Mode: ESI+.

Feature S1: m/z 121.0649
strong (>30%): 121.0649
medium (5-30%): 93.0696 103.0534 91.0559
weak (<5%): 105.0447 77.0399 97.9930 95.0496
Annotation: The ion is C8H9O+. Retention 31 s.
Assigned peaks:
  93.0696 C7H9+ (loss of CO)
  95.0496 C6H7O+ (loss of C2H2)
  103.0534 C8H7+ (loss of H2O)
  121.0649 C8H9O+ precursor

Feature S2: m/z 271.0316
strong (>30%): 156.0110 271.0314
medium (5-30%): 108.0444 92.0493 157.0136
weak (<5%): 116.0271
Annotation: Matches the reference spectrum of sulfamethizole. Formula C9H10N4O2S2, ion [M+H]+, structure Cc1nnc(NS(=O)(=O)c2ccc(N)cc2)s1. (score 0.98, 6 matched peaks). Retention 156 s.
Assigned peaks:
  92.0493 C6H6N+ (piece *c1ccc(N)cc1)
  108.0444 C6H6NO+
  116.0271 C3H6N3S+
  156.0110 C6H6NO2S+ (piece *S(=O)(=O)c1ccc(N)cc1)
  271.0314 C9H11N4O2S2+ precursor

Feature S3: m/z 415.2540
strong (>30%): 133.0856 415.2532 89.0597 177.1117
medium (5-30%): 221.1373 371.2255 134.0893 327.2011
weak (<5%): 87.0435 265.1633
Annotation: [M+H]+, C18H38O10, OCCOCCOCCOCCOCCOCCOCCOCCOCCO, Nonaethylene glycol [level 2]. Retention 160 s.
Assigned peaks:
  87.0435 C4H7O2+
  89.0597 C4H9O2+ (piece *CCOCCO)
  133.0856 C6H13O3+ (piece *CCOCCOCCO)
  177.1117 C8H17O4+ (piece *CCOCCOCCOCCO)
  221.1373 C10H21O5+ (piece *CCOCCOCCOCCOCCO)
  265.1633 C12H25O6+ (piece *CCOCCOCCOCCOCCOCCO)
  327.2011 C14H31O8+ (piece *OCCOCCOCCOCCOCCOCCOCCO)
  371.2255 C16H35O9+ (loss of C2H4O)
  415.2532 C18H39O10+ precursor

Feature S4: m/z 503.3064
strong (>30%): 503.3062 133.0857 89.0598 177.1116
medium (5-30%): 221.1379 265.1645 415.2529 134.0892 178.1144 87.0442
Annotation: [M+H]+, C22H46O12, OCCOCCOCCOCCOCCOCCOCCOCCOCCOCCOCCO, undecaethylene glycol [level 2]. Retention 170 s.
Assigned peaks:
  87.0442 C4H7O2+
  89.0598 C4H9O2+ (piece *CCOCCO)
  133.0857 C6H13O3+ (piece *CCOCCOCCO)
  177.1116 C8H17O4+ (piece *CCOCCOCCOCCO)
  221.1379 C10H21O5+ (piece *CCOCCOCCOCCOCCO)
  265.1645 C12H25O6+ (piece *CCOCCOCCOCCOCCOCCO)
  503.3062 C22H47O12+ precursor

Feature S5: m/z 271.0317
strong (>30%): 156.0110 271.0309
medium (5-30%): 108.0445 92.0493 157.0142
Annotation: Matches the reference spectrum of sulfamethizole. Formula C9H10N4O2S2, ion [M+H]+, structure c1cc(N)ccc1S(=O)(=O)Nc1nnc(C)s1. Retention 155 s.
Assigned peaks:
  92.0493 C6H6N+ (piece *c1ccc(N)cc1)
  108.0445 C6H6NO+
  156.0110 C6H6NO2S+ (piece *S(=O)(=O)c1ccc(N)cc1)
  271.0309 C9H11N4O2S2+ precursor

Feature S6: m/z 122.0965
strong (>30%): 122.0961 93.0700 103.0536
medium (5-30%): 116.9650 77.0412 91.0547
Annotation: The ion is C8H12N+. Retention 37 s.
Assigned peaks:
  91.0547 C7H7+ (loss of CH5N)
  93.0700 C7H9+ (loss of CH3N)
  122.0961 C8H12N+ precursor

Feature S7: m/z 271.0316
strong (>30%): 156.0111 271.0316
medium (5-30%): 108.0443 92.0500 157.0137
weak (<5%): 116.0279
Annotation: [M+H]+ of sulfamethizole (C9H10N4O2S2); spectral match. Cc1nnc(NS(=O)(=O)c2ccc(N)cc2)s1. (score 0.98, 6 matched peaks). Retention 154 s.
Assigned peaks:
  92.0500 C6H6N+ (piece *c1ccc(N)cc1)
  108.0443 C6H6NO+
  116.0279 C3H6N3S+
  156.0111 C6H6NO2S+ (piece *S(=O)(=O)c1ccc(N)cc1)
  271.0316 C9H11N4O2S2+ precursor

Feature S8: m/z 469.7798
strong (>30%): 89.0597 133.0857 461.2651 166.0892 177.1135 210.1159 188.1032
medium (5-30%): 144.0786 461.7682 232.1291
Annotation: Unknown. Retention 204 s.

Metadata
Organism: Homo sapiens
Mass spectrometer: maXis impact HD
Run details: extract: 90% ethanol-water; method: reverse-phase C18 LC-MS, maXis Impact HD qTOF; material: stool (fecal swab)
Data set: American Gut Phase 1 - Metabolomics
